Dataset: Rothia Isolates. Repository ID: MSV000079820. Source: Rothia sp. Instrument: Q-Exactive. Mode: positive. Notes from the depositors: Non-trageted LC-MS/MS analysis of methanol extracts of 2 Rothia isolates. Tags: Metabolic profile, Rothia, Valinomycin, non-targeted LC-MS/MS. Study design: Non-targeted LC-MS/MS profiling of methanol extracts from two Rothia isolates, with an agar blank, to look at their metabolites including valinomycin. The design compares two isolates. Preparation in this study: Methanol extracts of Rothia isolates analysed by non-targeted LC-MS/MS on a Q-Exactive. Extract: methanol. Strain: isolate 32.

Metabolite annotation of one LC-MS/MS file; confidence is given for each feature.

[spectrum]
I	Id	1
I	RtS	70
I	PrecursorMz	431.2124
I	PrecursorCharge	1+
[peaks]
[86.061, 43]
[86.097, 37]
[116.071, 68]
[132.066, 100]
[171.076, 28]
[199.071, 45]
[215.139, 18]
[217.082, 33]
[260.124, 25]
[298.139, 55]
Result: Likely formula C18H30N4O8 ([M+H]+, ion C18H31N4O8+).
Annotated peaks: 86.061 = C4H8NO+; 86.097 = C5H12N+; 116.071 = C5H10NO2+; 132.066 = C5H10NO3+; 171.076 = C7H11N2O3+; 199.071 = C8H11N2O4+; 215.139 = C10H19N2O3+; 217.082 = C8H13N2O5+; 260.124 = C10H18N3O5+; 298.139 = C13H20N3O5+

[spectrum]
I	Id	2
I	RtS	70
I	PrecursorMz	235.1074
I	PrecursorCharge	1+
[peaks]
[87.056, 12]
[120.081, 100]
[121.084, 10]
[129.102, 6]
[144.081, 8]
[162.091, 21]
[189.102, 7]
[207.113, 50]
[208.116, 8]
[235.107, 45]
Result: Ion formula C12H15N2O3+; adduct and structure open. Likely class: Carboxylic acids and derivatives.
Annotated peaks: 87.056 = C3H7N2O+; 120.081 = C8H10N+; 144.081 = C10H10N+ (loss of C2H5NO3); 162.091 = C10H12NO+ (loss of C2H3NO2); 189.102 = C11H13N2O+ (loss of CH2O2); 207.113 = C11H15N2O2+ (loss of CO); 235.107 = precursor

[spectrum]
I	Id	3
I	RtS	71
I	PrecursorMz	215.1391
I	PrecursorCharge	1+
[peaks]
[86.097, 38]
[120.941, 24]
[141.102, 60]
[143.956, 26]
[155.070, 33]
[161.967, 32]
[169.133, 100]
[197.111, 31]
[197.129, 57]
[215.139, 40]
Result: Ion formula C10H19N2O3+; adduct and structure open.
Annotated peaks: 86.097 = C5H12N+; 141.102 = C7H13N2O+ (loss of C3H6O2); 155.070 = C8H11O3+ (loss of C2H8N2); 169.133 = C9H17N2O+ (loss of CH2O2); 197.129 = C10H17N2O2+ (loss of H2O); 215.139 = precursor

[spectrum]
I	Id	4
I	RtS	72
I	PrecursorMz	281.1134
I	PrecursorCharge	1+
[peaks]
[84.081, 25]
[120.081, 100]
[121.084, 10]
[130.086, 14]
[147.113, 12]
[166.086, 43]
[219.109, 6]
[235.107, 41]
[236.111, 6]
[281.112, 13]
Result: Level 3: C13H16N2O5 | [M+H]+ | Asp-Phe or isomer | NC(CC(=O)O)C(O)=NC(Cc1ccccc1)C(=O)O. Compound class: Organic acids and derivatives > Carboxylic acids and derivatives.
Annotated peaks: 120.081 = C8H10N+; 166.086 = C9H12NO2+; 235.107 = C12H15N2O3+ (loss of CH2O2); 281.112 = precursor

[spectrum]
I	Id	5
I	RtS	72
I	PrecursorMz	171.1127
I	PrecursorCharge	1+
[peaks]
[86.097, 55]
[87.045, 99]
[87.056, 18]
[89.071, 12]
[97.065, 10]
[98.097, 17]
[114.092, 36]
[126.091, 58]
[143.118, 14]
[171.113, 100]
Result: Ion formula C8H15N2O2+; adduct and structure open.
Annotated peaks: 86.097 = C5H12N+ (loss of C3H3NO2); 87.045 = C4H7O2+ (loss of C4H8N2); 87.056 = C3H7N2O+ (loss of C5H8O); 89.071 = C3H9N2O+ (loss of C5H6O); 97.065 = C6H9O+ (loss of C2H6N2O); 98.097 = C6H12N+ (loss of C2H3NO2); 114.092 = C6H12NO+ (loss of C2H3NO); 126.091 = C7H12NO+ (loss of CH3NO); 143.118 = C7H15N2O+ (loss of CO); 171.113 = precursor

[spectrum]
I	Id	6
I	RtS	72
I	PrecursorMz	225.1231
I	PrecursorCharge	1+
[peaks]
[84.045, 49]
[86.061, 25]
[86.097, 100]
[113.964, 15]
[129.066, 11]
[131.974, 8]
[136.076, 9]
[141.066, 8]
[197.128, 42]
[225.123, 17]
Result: Ion formula C11H17N2O3+; adduct and structure open.
Annotated peaks: 84.045 = C4H6NO+; 86.061 = C4H8NO+; 86.097 = C5H12N+; 129.066 = C5H9N2O2+ (loss of C6H8O); 136.076 = C8H10NO+ (loss of C3H7NO2); 141.066 = C6H9N2O2+ (loss of C5H8O); 197.128 = C10H17N2O2+ (loss of CO); 225.123 = precursor

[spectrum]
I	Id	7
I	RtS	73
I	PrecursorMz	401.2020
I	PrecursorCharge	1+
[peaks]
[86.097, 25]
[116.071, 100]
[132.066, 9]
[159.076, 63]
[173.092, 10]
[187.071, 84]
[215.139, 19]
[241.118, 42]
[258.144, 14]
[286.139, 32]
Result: Likely formula C17H28N4O7 ([M+H]+, ion C17H29N4O7+). Likely class: Carboxylic acids and derivatives.
Annotated peaks: 86.097 = C5H12N+; 116.071 = C5H10NO2+; 132.066 = C5H10NO3+; 159.076 = C6H11N2O3+; 173.092 = C7H13N2O3+; 187.071 = C7H11N2O4+; 215.139 = C10H19N2O3+; 241.118 = C11H17N2O4+; 258.144 = C11H20N3O4+; 286.139 = C12H20N3O5+

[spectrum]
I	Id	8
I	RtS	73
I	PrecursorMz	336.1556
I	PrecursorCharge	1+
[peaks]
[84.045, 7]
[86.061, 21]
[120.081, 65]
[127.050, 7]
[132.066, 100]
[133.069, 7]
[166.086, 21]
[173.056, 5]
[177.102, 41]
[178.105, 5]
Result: Likely formula C16H21N3O5 ([M+H]+, ion C16H22N3O5+). Likely class: Carboxylic acids and derivatives.
Possible structures for C16H21N3O5 [M+H]+ (probability): NCC(=O)NC(Cc1ccccc1)C(=O)N1CC(O)CC1C(=O)O (in silico): 13%; NC(Cc1ccccc1)C(=O)NCC(=O)N1CC(O)CC1C(=O)O (in silico): 8%; other: 79%
Annotated peaks: 84.045 = C4H6NO+; 86.061 = C4H8NO+; 120.081 = C8H10N+; 127.050 = C5H7N2O2+; 132.066 = C5H10NO3+; 166.086 = C9H12NO2+; 173.056 = C6H9N2O4+; 177.102 = C10H13N2O+

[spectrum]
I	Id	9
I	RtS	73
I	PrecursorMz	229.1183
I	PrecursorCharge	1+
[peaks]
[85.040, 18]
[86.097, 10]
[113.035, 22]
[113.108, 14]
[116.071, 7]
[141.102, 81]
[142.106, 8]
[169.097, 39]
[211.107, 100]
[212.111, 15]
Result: Likely formula C10H16N2O4 ([M+H]+, ion C10H17N2O4+). Likely class: Carboxylic acids and derivatives.
Possible structures for C10H16N2O4 [M+H]+ (probability): CC(C)CC1NC(=O)C(CC(=O)O)NC1=O: 17%; 2-(5-butan-2-yl-3,6-dioxopiperazin-2-yl)acetic acid, CCC(C)C1NC(=O)C(CC(=O)O)NC1=O (in silico): 4%; other: 79%
Annotated peaks: 85.040 = C3H5N2O+; 86.097 = C5H12N+; 113.035 = C4H5N2O2+; 113.108 = C6H13N2+; 116.071 = C5H10NO2+; 141.102 = C7H13N2O+ (loss of C3H4O3); 169.097 = C8H13N2O2+ (loss of C2H4O2); 211.107 = C10H15N2O3+ (loss of H2O)

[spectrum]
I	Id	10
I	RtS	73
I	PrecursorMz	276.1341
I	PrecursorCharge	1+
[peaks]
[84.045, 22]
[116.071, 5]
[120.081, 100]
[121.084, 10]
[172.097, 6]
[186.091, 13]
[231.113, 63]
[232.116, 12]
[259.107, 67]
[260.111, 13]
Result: Ion formula C14H18N3O3+; adduct and structure open. Likely class: Carboxylic acids and derivatives.
Possible structures for C14H17N3O3 [M+H]+ (probability): Cyclo(S-Phe-S-Gln), NC(=O)CCC1NC(=O)C(Cc2ccccc2)NC1=O: 30%; other: 70%
Annotated peaks: 84.045 = C4H6NO+; 116.071 = C5H10NO2+; 120.081 = C8H10N+; 172.097 = C8H14NO3+; 186.091 = C12H12NO+ (loss of C2H6N2O2); 231.113 = C13H15N2O2+ (loss of CH3NO); 259.107 = C14H15N2O3+ (loss of NH3)

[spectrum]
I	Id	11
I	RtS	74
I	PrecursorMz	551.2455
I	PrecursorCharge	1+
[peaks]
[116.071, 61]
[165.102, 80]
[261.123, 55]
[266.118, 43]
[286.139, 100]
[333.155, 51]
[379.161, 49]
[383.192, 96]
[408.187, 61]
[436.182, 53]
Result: Likely formula C24H34N6O9 ([M+H]+, ion C24H35N6O9+). Likely class: Polypeptides.
Possible structures for C24H34N6O9 [M+H]+ (probability): O=C1CCC(C(=O)NCC(=O)N2CCCC2C(=O)N2CC(O)CC2C(=O)NCC(=O)N2CCCC2C(=O)O)N1 (in silico): 22%; other: 78%
Annotated peaks: 116.071 = C5H10NO2+; 165.102 = C9H13N2O+; 261.123 = C14H17N2O3+; 266.118 = C17H16NO2+; 286.139 = C12H20N3O5+; 379.161 = C17H23N4O6+; 383.192 = C17H27N4O6+; 408.187 = C18H26N5O6+; 436.182 = C19H26N5O7+

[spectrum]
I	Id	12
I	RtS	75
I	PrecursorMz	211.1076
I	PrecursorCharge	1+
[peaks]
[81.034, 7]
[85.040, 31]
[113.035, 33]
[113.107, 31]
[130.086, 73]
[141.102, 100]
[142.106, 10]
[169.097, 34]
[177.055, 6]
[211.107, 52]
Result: Ion formula C10H15N2O3+; adduct and structure open.
Annotated peaks: 81.034 = C5H5O+; 85.040 = C3H5N2O+; 113.035 = C4H5N2O2+ (loss of C6H10O); 113.107 = C6H13N2+ (loss of C4H2O3); 130.086 = C6H12NO2+ (loss of C4H3NO); 141.102 = C7H13N2O+ (loss of C3H2O2); 169.097 = C8H13N2O2+ (loss of C2H2O); 211.107 = precursor

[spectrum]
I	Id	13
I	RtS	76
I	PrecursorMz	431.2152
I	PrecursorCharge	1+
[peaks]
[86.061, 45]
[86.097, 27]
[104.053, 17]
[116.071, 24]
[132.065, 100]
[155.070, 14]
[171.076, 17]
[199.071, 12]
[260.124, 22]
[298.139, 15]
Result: Likely formula C18H30N4O8 ([M+H]+, ion C18H31N4O8+).
Annotated peaks: 86.061 = C4H8NO+; 86.097 = C5H12N+; 116.071 = C5H10NO2+; 132.065 = C5H10NO3+; 155.070 = C8H11O3+; 171.076 = C7H11N2O3+; 199.071 = C8H11N2O4+; 260.124 = C10H18N3O5+; 298.139 = C13H20N3O5+

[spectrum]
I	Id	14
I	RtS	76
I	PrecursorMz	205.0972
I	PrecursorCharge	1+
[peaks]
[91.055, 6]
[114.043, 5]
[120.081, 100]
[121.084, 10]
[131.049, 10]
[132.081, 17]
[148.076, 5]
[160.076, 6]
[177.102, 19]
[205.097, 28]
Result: Ion formula C11H13N2O2+; adduct and structure open. Likely class: Carboxylic acids and derivatives.
Annotated peaks: 91.055 = C7H7+; 120.081 = C8H10N+ (loss of C3H3NO2); 131.049 = C9H7O+ (loss of C2H6N2O); 132.081 = C9H10N+ (loss of C2H3NO2); 148.076 = C9H10NO+ (loss of C2H3NO); 160.076 = C10H10NO+ (loss of CH3NO); 177.102 = C10H13N2O+ (loss of CO); 205.097 = precursor

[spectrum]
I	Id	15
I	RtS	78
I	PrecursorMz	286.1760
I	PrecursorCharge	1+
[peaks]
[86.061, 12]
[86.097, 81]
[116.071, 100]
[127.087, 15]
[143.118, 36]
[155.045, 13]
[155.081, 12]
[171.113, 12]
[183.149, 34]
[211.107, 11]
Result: Likely formula C13H23N3O4 ([M+H]+, ion C13H24N3O4+).
Possible structures for C13H23N3O4 [M+H]+ (probability): CC(C)CC(N)C(=O)NCC(=O)N1CCCC1C(=O)O: 20%; Ile-Gly-Pro, CCC(C)C(N)C(=O)NCC(=O)N1CCCC1C(=O)O: 5%; other: 75%
Annotated peaks: 86.061 = C4H8NO+; 86.097 = C5H12N+; 116.071 = C5H10NO2+; 127.087 = C6H11N2O+; 143.118 = C7H15N2O+; 155.045 = C6H7N2O3+; 155.081 = C7H11N2O2+; 171.113 = C8H15N2O2+; 183.149 = C10H19N2O+; 211.107 = C10H15N2O3+ (loss of C3H9NO)

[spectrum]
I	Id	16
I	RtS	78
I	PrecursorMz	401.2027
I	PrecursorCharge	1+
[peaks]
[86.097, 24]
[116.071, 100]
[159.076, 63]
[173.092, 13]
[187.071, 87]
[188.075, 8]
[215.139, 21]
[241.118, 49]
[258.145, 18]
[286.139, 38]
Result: Likely formula C17H28N4O7 ([M+H]+, ion C17H29N4O7+). Likely class: Carboxylic acids and derivatives.
Annotated peaks: 86.097 = C5H12N+; 116.071 = C5H10NO2+; 159.076 = C6H11N2O3+; 173.092 = C7H13N2O3+; 187.071 = C7H11N2O4+; 215.139 = C10H19N2O3+; 241.118 = C11H17N2O4+; 258.145 = C11H20N3O4+; 286.139 = C12H20N3O5+

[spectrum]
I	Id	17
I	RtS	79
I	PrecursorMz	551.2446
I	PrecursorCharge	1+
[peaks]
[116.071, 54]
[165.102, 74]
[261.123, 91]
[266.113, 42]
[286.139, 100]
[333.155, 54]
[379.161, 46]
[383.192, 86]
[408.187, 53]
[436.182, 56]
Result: Likely formula C24H34N6O9 ([M+H]+, ion C24H35N6O9+). Likely class: Polypeptides.
Possible structures for C24H34N6O9 [M+H]+ (probability): O=C1CCC(C(=O)NCC(=O)N2CCCC2C(=O)N2CC(O)CC2C(=O)NCC(=O)N2CCCC2C(=O)O)N1 (in silico): 22%; other: 78%
Annotated peaks: 116.071 = C5H10NO2+; 165.102 = C9H13N2O+; 261.123 = C14H17N2O3+; 266.113 = C12H16N3O4+; 286.139 = C12H20N3O5+; 379.161 = C17H23N4O6+; 383.192 = C17H27N4O6+; 408.187 = C18H26N5O6+; 436.182 = C19H26N5O7+

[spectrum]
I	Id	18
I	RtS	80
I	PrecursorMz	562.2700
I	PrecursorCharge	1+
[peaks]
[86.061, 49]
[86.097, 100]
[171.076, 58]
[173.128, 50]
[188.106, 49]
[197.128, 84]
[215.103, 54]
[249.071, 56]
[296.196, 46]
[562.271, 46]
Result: Likely formula C23H39N5O11 ([M+H]+, ion C23H40N5O11+). Likely class: Carboxylic acids and derivatives.
Annotated peaks: 86.061 = C4H8NO+; 86.097 = C5H12N+; 171.076 = C7H11N2O3+; 173.128 = C8H17N2O2+; 188.106 = C10H12N4+•; 197.128 = C10H17N2O2+; 215.103 = C9H15N2O4+; 249.071 = C8H13N2O7+; 296.196 = C15H26N3O3+; 562.271 = precursor

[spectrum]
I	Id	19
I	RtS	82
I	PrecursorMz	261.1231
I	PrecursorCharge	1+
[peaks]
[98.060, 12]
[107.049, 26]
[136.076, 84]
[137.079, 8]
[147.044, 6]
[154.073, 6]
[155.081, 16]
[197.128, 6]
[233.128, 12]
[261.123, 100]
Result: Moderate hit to cyclo(tyrosyl-prolyl), O=C1C(Cc2ccc(O)cc2)N=C(O)C2CCCN12; C14H16N2O3 as [M+H]+. The formula is firmer than the structure. Class: Organic acids and derivatives > Carboxylic acids and derivatives. May be an in-source fragment of 17.
Annotated peaks: 98.060 = C5H8NO+; 107.049 = C7H7O+; 136.076 = C8H10NO+; 147.044 = C9H7O2+; 155.081 = C7H11N2O2+; 233.128 = C13H17N2O2+ (loss of CO); 261.123 = precursor

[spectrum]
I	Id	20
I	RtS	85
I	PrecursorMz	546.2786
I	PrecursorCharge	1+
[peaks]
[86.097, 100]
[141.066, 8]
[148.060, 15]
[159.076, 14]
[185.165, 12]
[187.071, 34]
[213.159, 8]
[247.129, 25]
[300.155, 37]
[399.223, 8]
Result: Likely formula C23H39N5O10 ([M+H]+, ion C23H40N5O10+).
Annotated peaks: 86.097 = C5H12N+; 141.066 = C6H9N2O2+; 148.060 = C5H10NO4+; 159.076 = C6H11N2O3+; 185.165 = C10H21N2O+; 187.071 = C7H11N2O4+; 213.159 = C11H21N2O2+; 247.129 = C10H19N2O5+; 300.155 = C13H22N3O5+

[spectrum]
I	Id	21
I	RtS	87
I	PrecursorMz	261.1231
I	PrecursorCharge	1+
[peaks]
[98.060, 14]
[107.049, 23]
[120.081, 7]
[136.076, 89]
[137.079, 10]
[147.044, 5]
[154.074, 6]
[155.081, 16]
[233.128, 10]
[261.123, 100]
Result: [M+H]+ of C14H16N2O3. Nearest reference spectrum cyclo(tyrosyl-prolyl), O=C1C(Cc2ccc(O)cc2)N=C(O)C2CCCN12; the fit is partial, so an isomer is as likely. (Organic acids and derivatives / Carboxylic acids and derivatives).
Annotated peaks: 98.060 = C5H8NO+; 107.049 = C7H7O+; 136.076 = C8H10NO+; 147.044 = C9H7O2+; 155.081 = C7H11N2O2+; 233.128 = C13H17N2O2+ (loss of CO); 261.123 = precursor

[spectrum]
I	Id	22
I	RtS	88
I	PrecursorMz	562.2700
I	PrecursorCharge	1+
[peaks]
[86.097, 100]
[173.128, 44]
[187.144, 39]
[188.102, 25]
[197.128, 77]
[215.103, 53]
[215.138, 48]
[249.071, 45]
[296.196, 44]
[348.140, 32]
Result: Likely formula C23H39N5O11 ([M+H]+, ion C23H40N5O11+). Likely class: Carboxylic acids and derivatives.
Annotated peaks: 86.097 = C5H12N+; 173.128 = C8H17N2O2+; 187.144 = C9H19N2O2+; 188.102 = C7H14N3O3+; 197.128 = C10H17N2O2+; 215.103 = C9H15N2O4+; 215.138 = C10H19N2O3+; 249.071 = C8H13N2O7+; 296.196 = C15H26N3O3+; 348.140 = C13H22N3O8+

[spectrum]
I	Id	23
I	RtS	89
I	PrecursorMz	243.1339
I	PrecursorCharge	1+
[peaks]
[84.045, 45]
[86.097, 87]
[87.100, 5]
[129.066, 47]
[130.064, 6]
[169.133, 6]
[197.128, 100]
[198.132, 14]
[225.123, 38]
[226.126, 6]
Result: Likely formula C11H18N2O4 ([M+H]+, ion C11H19N2O4+). Likely class: Carboxylic acids and derivatives.
Possible structures for C11H18N2O4 [M+H]+ (probability): 3-(5-butan-2-yl-3,6-dioxopiperazin-2-yl)propanoic acid, CCC(C)C1NC(=O)C(CCC(=O)O)NC1=O: 7%; PyroglutamylIsoleucine, CCC(C)C(NC(=O)C1CCC(=O)N1)C(=O)O: 6%; Pyroglutamylleucine, CC(C)CC(NC(=O)C1CCC(=O)N1)C(=O)O: 5%; other: 82%
Annotated peaks: 84.045 = C4H6NO+; 86.097 = C5H12N+; 129.066 = C5H9N2O2+; 130.064 = C9H8N+; 169.133 = C9H17N2O+ (loss of C2H2O3); 197.128 = C10H17N2O2+ (loss of CH2O2); 225.123 = C11H17N2O3+ (loss of H2O)

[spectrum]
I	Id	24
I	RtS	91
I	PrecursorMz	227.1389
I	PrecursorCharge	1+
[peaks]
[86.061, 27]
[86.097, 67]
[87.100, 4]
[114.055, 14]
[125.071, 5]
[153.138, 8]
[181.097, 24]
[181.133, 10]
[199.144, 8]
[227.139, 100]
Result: Likely formula C11H18N2O3 ([M+H]+, ion C11H19N2O3+). Likely class: Carboxylic acids and derivatives.
Possible structures for C11H18N2O3 [M+H]+ (probability): cyclo(2-Hydroxy-Pro-Leu), CC(C)CC1NC(=O)C2(O)CCCN2C1=O: 13%; CC(C)CC1NC(=O)C2C(O)CCN2C1=O: 10%; CC(C)CC1N=C(O)C2CCC(O)N2C1=O: 5%; CCC(C)C1NC(=O)C2CCC(O)N2C1=O: 4%; other: 68%
Annotated peaks: 86.061 = C4H8NO+; 86.097 = C5H12N+; 114.055 = C5H8NO2+; 125.071 = C6H9N2O+; 153.138 = C9H17N2+ (loss of C2H2O3); 181.097 = C9H13N2O2+ (loss of C2H6O); 181.133 = C10H17N2O+ (loss of CH2O2); 199.144 = C10H19N2O2+ (loss of CO); 227.139 = precursor

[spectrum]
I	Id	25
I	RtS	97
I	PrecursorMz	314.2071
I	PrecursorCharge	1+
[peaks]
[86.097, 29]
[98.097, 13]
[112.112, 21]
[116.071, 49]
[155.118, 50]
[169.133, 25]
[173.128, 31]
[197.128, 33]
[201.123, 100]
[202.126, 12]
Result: Ion formula C15H28N3O4+; adduct and structure open. Likely class: Carboxylic acids and derivatives.
Annotated peaks: 86.097 = C5H12N+; 98.097 = C6H12N+; 112.112 = C7H14N+; 116.071 = C5H10NO2+; 155.118 = C8H15N2O+; 169.133 = C9H17N2O+; 173.128 = C8H17N2O2+; 197.128 = C10H17N2O2+; 201.123 = C9H17N2O3+

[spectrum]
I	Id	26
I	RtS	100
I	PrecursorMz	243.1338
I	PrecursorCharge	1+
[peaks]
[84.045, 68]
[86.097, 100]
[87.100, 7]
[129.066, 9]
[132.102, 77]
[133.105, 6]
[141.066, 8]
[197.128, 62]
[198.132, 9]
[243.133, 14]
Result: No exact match. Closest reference: Pyroglutamylvaline, CC(C)C(NC(=O)C1CCC(=O)N1)C(=O)O ([M+H]+ 229.1183), shifted by +14.0157 (+CH2). That gives C11H18N2O4 ([M+H]+). Likely change: one more CH2 (methylated form or homolog). Treat the relationship as a lead only.
Annotated peaks: 84.045 = C4H6NO+; 86.097 = C5H12N+; 129.066 = C5H9N2O2+; 132.102 = C6H14NO2+; 197.128 = C10H17N2O2+ (loss of CH2O2); 243.133 = precursor

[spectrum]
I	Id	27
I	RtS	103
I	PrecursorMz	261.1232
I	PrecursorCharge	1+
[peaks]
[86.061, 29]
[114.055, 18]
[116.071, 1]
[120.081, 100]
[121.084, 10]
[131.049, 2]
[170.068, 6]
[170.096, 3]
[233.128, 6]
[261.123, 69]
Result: C14H16N2O3, [M+H]+: cyclo(Phe-4-Hyp) or an isomer (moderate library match). O=C1NC(Cc2ccccc2)C(=O)N2CC(O)CC12 Alternative with the same formula: cyclo(-L-Phe-D-6-Hyp) (O=C1C(Cc2ccccc2)NC(=O)C2(O)CCCN12). Compound class: Carboxylic acids and derivatives.
Annotated peaks: 114.055 = C5H8NO2+; 120.081 = C8H10N+; 131.049 = C9H7O+; 233.128 = C13H17N2O2+ (loss of CO); 261.123 = precursor

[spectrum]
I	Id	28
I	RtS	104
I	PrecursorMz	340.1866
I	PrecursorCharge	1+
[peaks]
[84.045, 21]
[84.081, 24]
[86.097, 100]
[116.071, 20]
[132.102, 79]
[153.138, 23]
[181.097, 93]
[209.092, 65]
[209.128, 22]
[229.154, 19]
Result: Ion formula C16H26N3O5+; adduct and structure open.
Possible structures for C16H25N3O5 [M+H]+ (probability): CC(C)CC(NC(=O)C1CCCN1C(=O)C1CCC(=O)N1)C(=O)O (in silico): 8%; CCC(C)C(NC(=O)C1CCCN1C(=O)C1CCC(=O)N1)C(=O)O (in silico): 6%; other: 86%
Annotated peaks: 84.045 = C4H6NO+; 84.081 = C5H10N+; 86.097 = C5H12N+; 116.071 = C5H10NO2+; 132.102 = C6H14NO2+; 153.138 = C9H17N2+; 181.097 = C9H13N2O2+; 209.092 = C10H13N2O3+; 209.128 = C11H17N2O2+; 229.154 = C11H21N2O3+

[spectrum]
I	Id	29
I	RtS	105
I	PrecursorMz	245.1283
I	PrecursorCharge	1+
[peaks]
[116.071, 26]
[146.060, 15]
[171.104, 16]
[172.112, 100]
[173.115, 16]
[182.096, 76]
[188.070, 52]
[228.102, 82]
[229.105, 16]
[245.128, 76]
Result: Ion formula C14H17N2O2+; adduct and structure open. Likely class: Harmala alkaloids. May be an in-source fragment.
Annotated peaks: 116.071 = C5H10NO2+; 146.060 = C9H8NO+ (loss of C5H9NO); 171.104 = C12H13N+•; 172.112 = C12H14N+ (loss of C2H3NO2); 182.096 = C13H12N+ (loss of CH5NO2); 188.070 = C11H10NO2+ (loss of C3H7N); 228.102 = C14H14NO2+ (loss of NH3); 245.128 = precursor

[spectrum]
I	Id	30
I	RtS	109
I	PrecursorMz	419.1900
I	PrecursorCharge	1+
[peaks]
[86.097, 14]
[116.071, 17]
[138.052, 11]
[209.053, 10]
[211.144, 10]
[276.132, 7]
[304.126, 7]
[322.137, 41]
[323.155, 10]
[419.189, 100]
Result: Likely formula C18H28N4O6 ([M+Na]+, ion C18H28N4NaO6+).
Annotated peaks: 86.097 = C5H12N+; 116.071 = C5H10NO2+; 138.052 = C5H9NNaO2+; 209.053 = C7H10N2NaO4+; 211.144 = C11H19N2O2+; 276.132 = C12H19N3NaO3+; 304.126 = C13H19N3NaO4+; 322.137 = C13H21N3NaO5+ (loss of C5H7NO); 419.189 = precursor

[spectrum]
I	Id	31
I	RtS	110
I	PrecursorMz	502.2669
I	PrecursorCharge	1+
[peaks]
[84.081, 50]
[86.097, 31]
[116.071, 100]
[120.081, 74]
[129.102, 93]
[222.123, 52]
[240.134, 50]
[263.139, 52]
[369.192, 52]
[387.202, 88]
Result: Likely formula C25H35N5O6 ([M+H]+, ion C25H36N5O6+).
Possible structures for C25H35N5O6 [M+H]+ (probability): NCCCCC(NC(=O)C1CCC(=O)N1)C(=O)NC(Cc1ccccc1)C(=O)N1CCCC1C(=O)O (in silico): 20%; other: 80%
Annotated peaks: 84.081 = C5H10N+; 86.097 = C5H12N+; 116.071 = C5H10NO2+; 120.081 = C8H10N+; 129.102 = C6H13N2O+; 222.123 = C11H16N3O2+; 240.134 = C11H18N3O3+; 263.139 = C14H19N2O3+; 369.192 = C20H25N4O3+; 387.202 = C20H27N4O4+

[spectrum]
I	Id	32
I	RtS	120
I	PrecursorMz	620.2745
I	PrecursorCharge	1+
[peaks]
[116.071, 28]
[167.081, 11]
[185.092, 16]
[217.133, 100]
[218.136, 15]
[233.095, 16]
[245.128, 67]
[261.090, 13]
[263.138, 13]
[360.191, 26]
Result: Likely formula C29H41N5O8S ([M+H]+, ion C29H42N5O8S+). Likely class: Polypeptides.
Possible structures for C29H41N5O8S [M+H]+ (probability): CSCCC(NC(=O)C(N)CCC(=O)O)C(=O)N1CCCC1C(=O)NC(Cc1ccccc1)C(=O)N1CCCC1C(=O)O (in silico): 23%; other: 77%
Annotated peaks: 116.071 = C5H10NO2+; 167.081 = C8H11N2O2+; 185.092 = C8H13N2O3+; 217.133 = C13H17N2O+; 233.095 = C9H17N2O3S+; 245.128 = C14H17N2O2+; 261.090 = C10H17N2O4S+; 263.138 = C14H19N2O3+

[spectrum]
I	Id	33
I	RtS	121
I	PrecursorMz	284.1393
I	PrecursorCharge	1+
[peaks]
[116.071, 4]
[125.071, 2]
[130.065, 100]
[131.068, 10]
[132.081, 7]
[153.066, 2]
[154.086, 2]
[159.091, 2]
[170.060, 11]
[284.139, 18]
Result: Level 2: cyclo(L-Trp-L-Pro) | C16H17N3O2 | [M+H]+ | O=C1NC(Cc2c[nH]c3ccccc23)C(=O)N2CCCC12 Stereochemistry is not determined. (Organic acids and derivatives > Carboxylic acids and derivatives).
Annotated peaks: 125.071 = C6H9N2O+; 130.065 = C9H8N+ indolylmethyl (quinolinium); 132.081 = C9H10N+ from *Cc1c[nH]c2ccccc12; 153.066 = C7H9N2O2+ from *C1NC(=O)C2CCCN2C1=O; 159.091 = C10H11N2+ tryptophan immonium; 170.060 = C11H8NO+; 284.139 = precursor

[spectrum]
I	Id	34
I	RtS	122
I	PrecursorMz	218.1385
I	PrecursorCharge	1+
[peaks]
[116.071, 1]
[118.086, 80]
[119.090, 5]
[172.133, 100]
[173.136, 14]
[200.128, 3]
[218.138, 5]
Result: Ion formula C10H20NO4+; adduct and structure open. Likely class: Carboxylic acids and derivatives. May be an in-source fragment.
Annotated peaks: 118.086 = C5H12NO2+; 172.133 = C9H18NO2+ (loss of CH2O2); 218.138 = precursor

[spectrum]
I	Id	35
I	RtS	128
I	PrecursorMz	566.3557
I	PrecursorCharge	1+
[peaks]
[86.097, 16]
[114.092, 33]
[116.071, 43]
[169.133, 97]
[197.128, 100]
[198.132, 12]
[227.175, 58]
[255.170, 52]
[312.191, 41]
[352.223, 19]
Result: Likely formula C28H47N5O7 ([M+H]+, ion C28H48N5O7+). Likely class: Polypeptides.
Annotated peaks: 86.097 = C5H12N+; 114.092 = C6H12NO+; 116.071 = C5H10NO2+; 169.133 = C9H17N2O+; 197.128 = C10H17N2O2+; 227.175 = C12H23N2O2+; 255.170 = C13H23N2O3+; 312.191 = C15H26N3O4+; 352.223 = C18H30N3O4+

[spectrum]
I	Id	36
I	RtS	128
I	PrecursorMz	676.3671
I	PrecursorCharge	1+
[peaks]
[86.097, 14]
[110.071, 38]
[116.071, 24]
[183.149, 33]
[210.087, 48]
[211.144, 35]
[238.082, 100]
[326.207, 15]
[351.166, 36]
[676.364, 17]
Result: Likely formula C32H49N7O9 ([M+H]+, ion C32H50N7O9+). Likely class: Polypeptides.
Annotated peaks: 86.097 = C5H12N+; 110.071 = C5H8N3+; 116.071 = C5H10NO2+; 183.149 = C10H19N2O+; 210.087 = C9H12N3O3+; 211.144 = C11H19N2O2+; 238.082 = C10H12N3O4+; 326.207 = C16H28N3O4+; 676.364 = precursor

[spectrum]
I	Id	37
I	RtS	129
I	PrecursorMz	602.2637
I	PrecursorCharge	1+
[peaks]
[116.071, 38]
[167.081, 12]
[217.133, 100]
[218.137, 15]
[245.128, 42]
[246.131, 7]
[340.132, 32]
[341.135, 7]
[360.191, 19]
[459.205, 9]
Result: Likely formula C29H39N5O7S ([M+H]+, ion C29H40N5O7S+).
Possible structures for C29H39N5O7S [M+H]+ (probability): CSCCC(NC(=O)C1CCC(=O)N1)C(=O)N1CCCC1C(=O)NC(Cc1ccccc1)C(=O)N1CCCC1C(=O)O (in silico): 22%; other: 78%
Annotated peaks: 116.071 = C5H10NO2+; 167.081 = C8H11N2O2+; 217.133 = C13H17N2O+; 245.128 = C14H17N2O2+; 340.132 = C15H22N3O4S+; 459.205 = C23H31N4O4S+

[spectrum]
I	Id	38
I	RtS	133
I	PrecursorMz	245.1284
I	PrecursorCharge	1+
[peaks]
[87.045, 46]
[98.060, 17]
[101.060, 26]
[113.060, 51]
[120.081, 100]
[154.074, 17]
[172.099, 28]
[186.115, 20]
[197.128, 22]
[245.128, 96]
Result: The ion is best explained as C14H17N2O2+. May be an in-source fragment of 37.
Annotated peaks: 87.045 = C4H7O2+; 98.060 = C5H8NO+; 101.060 = C5H9O2+; 113.060 = C6H9O2+; 120.081 = C8H10N+; 154.074 = C7H10N2O2+•; 172.099 = C11H12N2+•; 186.115 = C12H14N2+•; 245.128 = precursor
